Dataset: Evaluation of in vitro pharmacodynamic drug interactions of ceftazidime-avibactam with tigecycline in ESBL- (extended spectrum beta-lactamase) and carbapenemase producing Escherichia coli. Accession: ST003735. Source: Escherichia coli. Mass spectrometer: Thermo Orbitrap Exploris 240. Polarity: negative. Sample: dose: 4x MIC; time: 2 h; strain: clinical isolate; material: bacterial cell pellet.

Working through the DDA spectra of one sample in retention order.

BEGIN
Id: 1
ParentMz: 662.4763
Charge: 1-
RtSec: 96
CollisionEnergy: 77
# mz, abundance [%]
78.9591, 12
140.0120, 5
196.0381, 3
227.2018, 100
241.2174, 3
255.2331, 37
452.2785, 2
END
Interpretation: [M-H]- of PE 14:0_16:0, C35H70NO8P (rule-based lipid annotation). Branching and the place of the chain on the backbone are not determined.
Peak assignments: 78.9591: O3P- | 140.0120: C2H7NO4P- | 227.2018: C14H27O2- | 255.2331: C16H31O2-

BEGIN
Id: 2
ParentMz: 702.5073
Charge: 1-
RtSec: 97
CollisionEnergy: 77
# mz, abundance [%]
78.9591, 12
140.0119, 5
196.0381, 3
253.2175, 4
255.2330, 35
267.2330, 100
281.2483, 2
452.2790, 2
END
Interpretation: Level 3: PE 16:0_17:1 | C38H74NO8P | [M-H]-. Double-bond positions are not determined.
Peak assignments: 78.9591: O3P- | 140.0119: C2H7NO4P- | 253.2175: C16H29O2- | 255.2330: C16H31O2- | 267.2330: C17H31O2-

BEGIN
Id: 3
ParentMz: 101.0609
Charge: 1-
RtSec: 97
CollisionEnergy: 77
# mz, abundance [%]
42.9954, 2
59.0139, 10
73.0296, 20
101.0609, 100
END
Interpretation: C5H9O2-; most likely C5H10O2 as [M-H]-. No structure assigned.
Peak assignments: 59.0139: C2H3O2- loss of C3H6 | 73.0296: C3H5O2- loss of C2H4 | 101.0609: C5H9O2- precursor
Ranked candidates for C5H10O2 [M-H]-: 2-methylbutanoate, CCC(C)C(=O)O: 0.17 | Ethyl propionate, CCOC(=O)CC: 0.12 | 2-methylcyclobutane-1,1-diol, CC1CCC1(O)O: 0.08 | Pivalic acid, CC(C)(C)C(=O)O: 0.08 | other: 0.55

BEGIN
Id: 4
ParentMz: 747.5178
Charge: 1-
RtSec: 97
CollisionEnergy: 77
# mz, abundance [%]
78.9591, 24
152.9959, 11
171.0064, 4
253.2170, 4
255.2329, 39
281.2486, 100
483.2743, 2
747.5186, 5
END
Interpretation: Fragments are those of a phosphatidylglycerol (or its isomer BMP). Mass fits PG 16:0_18:1, C40H77O10P, as [M-H]-.
Peak assignments: 78.9591: O3P- | 152.9959: C3H6O5P- | 255.2329: C16H31O2- | 281.2486: C18H33O2- | 747.5186: C40H76O10P- precursor

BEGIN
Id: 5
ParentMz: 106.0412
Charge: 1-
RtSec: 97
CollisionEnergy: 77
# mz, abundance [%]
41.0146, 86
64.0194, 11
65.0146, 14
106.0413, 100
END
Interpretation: The ion is C5H4N3-.
Peak assignments: 64.0194: C4H2N- loss of CH2N2 | 65.0146: C3HN2- loss of C2H3N | 106.0413: C5H4N3- precursor

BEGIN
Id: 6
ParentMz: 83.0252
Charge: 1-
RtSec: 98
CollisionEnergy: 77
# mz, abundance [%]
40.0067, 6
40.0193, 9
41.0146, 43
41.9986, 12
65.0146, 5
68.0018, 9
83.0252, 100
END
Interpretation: The ion is C3H3N2O-.
Peak assignments: 40.0193: C2H2N- loss of HNCO | 41.9986: CNO- loss of C2H3N | 65.0146: C3HN2- loss of H2O | 68.0018: C2N2O-• | 83.0252: C3H3N2O- precursor

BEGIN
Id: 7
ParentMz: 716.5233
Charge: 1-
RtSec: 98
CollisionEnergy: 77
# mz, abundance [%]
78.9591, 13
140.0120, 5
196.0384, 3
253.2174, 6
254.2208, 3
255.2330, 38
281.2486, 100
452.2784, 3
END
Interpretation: [M-H]- of PE 16:0_18:1, C39H76NO8P (rule-based lipid annotation). Chain lengths come from the fragments; sn-positions and double-bond positions are open.
Peak assignments: 78.9591: O3P- | 140.0120: C2H7NO4P- | 253.2174: C16H29O2- | 255.2330: C16H31O2- | 281.2486: C18H33O2-

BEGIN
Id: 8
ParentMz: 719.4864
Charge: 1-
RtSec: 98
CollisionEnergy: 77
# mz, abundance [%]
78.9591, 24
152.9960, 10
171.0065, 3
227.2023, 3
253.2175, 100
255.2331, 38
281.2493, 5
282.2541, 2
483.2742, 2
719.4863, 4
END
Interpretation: Lipid: PG 16:0_16:1 (C38H73O10P, [M-H]-). Double-bond positions are not determined.
Peak assignments: 78.9591: O3P- | 152.9960: C3H6O5P- | 253.2175: C16H29O2- | 255.2331: C16H31O2- | 281.2493: C18H33O2- | 719.4863: C38H72O10P- precursor

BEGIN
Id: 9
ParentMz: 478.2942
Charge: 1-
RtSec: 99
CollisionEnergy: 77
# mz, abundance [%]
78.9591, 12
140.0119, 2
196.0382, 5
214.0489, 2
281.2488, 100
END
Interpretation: Fragments are those of a lysophosphatidylethanolamine. Mass fits LPE 18:1, C23H46NO7P, as [M-H]-.
Peak assignments: 78.9591: O3P- | 196.0382: C5H11NO5P- | 281.2488: C18H33O2-

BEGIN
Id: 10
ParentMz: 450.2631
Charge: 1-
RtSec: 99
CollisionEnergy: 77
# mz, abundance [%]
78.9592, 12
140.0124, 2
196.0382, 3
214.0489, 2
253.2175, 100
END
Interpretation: Level 3: LPE 16:1 | C21H42NO7P | [M-H]-.
Peak assignments: 78.9592: O3P- | 253.2175: C16H29O2-

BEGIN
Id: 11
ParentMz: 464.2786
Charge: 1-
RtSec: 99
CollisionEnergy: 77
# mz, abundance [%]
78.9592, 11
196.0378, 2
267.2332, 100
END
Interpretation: Fragments are those of a lysophosphatidylethanolamine. Mass fits LPE 17:1, C22H44NO7P, as [M-H]-.
Peak assignments: 78.9592: O3P- | 267.2332: C17H31O2-

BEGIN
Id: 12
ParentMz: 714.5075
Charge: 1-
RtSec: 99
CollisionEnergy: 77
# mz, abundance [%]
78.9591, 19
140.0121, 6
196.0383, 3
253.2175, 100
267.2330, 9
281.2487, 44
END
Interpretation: Fragments are those of a phosphatidylethanolamine. Mass fits PE 16:1_18:1, C39H74NO8P, as [M-H]-.
Peak assignments: 78.9591: O3P- | 140.0121: C2H7NO4P- | 253.2175: C16H29O2- | 267.2330: C17H31O2- | 281.2487: C18H33O2-

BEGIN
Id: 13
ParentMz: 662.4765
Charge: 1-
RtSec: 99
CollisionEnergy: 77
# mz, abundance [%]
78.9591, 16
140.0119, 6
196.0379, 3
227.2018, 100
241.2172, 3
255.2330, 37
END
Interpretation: Level 3: PE 14:0_16:0 | C35H70NO8P | [M-H]-.
Peak assignments: 78.9591: O3P- | 140.0119: C2H7NO4P- | 227.2018: C14H27O2- | 255.2330: C16H31O2-

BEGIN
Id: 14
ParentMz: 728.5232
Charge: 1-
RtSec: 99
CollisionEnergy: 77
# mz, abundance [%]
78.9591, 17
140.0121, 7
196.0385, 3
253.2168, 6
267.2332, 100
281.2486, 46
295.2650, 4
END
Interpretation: Head-group and chain ions give phosphatidylethanolamine: PE 17:1_18:1, C40H76NO8P, [M-H]-.
Peak assignments: 78.9591: O3P- | 140.0121: C2H7NO4P- | 253.2168: C16H29O2- | 267.2332: C17H31O2- | 281.2486: C18H33O2- | 295.2650: C19H35O2-

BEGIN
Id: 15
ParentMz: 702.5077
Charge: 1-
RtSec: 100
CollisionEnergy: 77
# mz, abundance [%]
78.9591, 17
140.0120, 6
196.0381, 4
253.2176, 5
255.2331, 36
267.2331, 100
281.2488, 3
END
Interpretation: phosphatidylethanolamine; PE 16:0_17:1; C38H74NO8P; [M-H]-.
Peak assignments: 78.9591: O3P- | 140.0120: C2H7NO4P- | 253.2176: C16H29O2- | 255.2331: C16H31O2- | 267.2331: C17H31O2-

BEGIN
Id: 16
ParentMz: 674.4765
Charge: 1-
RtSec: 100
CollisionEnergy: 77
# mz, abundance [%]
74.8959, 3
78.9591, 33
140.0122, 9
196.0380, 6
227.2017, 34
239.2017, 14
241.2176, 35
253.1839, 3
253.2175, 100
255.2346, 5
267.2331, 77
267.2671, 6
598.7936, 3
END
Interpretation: phosphatidylethanolamine; PE 31:1; C36H70NO8P; [M-H]-. Sum composition; the individual chains are not resolved.
Peak assignments: 78.9591: O3P- | 140.0122: C2H7NO4P- | 196.0380: C5H11NO5P- | 227.2017: C14H27O2- | 239.2017: C15H27O2- | 241.2176: C15H29O2- | 253.2175: C16H29O2- | 267.2331: C17H31O2-

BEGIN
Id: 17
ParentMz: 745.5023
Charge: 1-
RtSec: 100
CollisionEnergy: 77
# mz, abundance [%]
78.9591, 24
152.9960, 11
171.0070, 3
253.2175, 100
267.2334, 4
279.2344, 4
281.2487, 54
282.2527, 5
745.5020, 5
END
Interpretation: Fragments are those of a phosphatidylglycerol (or its isomer BMP). Mass fits PG 16:1_18:1, C40H75O10P, as [M-H]-. Chain lengths come from the fragments; sn-positions and double-bond positions are open.
Peak assignments: 78.9591: O3P- | 152.9960: C3H6O5P- | 253.2175: C16H29O2- | 267.2334: C17H31O2- | 281.2487: C18H33O2- | 745.5020: C40H74O10P- precursor

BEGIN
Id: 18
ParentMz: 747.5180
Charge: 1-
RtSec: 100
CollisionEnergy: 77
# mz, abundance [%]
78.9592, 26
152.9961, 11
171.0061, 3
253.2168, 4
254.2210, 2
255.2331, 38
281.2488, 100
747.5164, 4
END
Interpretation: Head-group and chain ions give phosphatidylglycerol (or its isomer BMP): PG 16:0_18:1, C40H77O10P, [M-H]-.
Peak assignments: 78.9592: O3P- | 152.9961: C3H6O5P- | 255.2331: C16H31O2- | 281.2488: C18H33O2- | 747.5164: C40H76O10P- precursor

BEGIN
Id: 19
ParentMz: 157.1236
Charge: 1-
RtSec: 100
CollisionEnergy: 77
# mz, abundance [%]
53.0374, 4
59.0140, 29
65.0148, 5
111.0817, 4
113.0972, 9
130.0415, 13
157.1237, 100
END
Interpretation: C9H17O2-; most likely C9H18O2 as [M-H]-. No structure assigned.
Peak assignments: 59.0140: C2H3O2- loss of C7H14 | 111.0817: C7H11O- loss of C2H6O | 113.0972: C7H13O- loss of C2H4O | 157.1237: C9H17O2- precursor
Ranked candidates for C9H18O2 [M-H]-: 3,5,5-trimethyl-hexanoic acid, CC(CC(=O)O)CC(C)(C)C: 0.32 | Heptyl acetate, CCCCCCCOC(C)=O: 0.03 | other: 0.65

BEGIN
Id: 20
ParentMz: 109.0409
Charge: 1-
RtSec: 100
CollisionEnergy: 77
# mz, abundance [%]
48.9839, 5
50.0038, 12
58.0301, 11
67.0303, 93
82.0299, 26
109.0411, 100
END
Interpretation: C5H5N2O-; most likely C5H6N2O as [M-H]-. No structure assigned.
Peak assignments: 50.0038: C3N- loss of C2H5NO | 67.0303: C3H3N2- loss of C2H2O | 82.0299: C4H4NO- loss of HCN | 109.0411: C5H5N2O- precursor
Ranked candidates for C5H6N2O [M-H]-: N-[(Z)-2-cyanoethenyl]acetamide, CC(=O)NC=CC#N: 0.36 | N-(1-cyanoethenyl)acetamide, C=C(C#N)NC(C)=O: 0.12 | 1-Acetylimidazole, CC(=O)n1ccnc1: 0.04 | other: 0.48
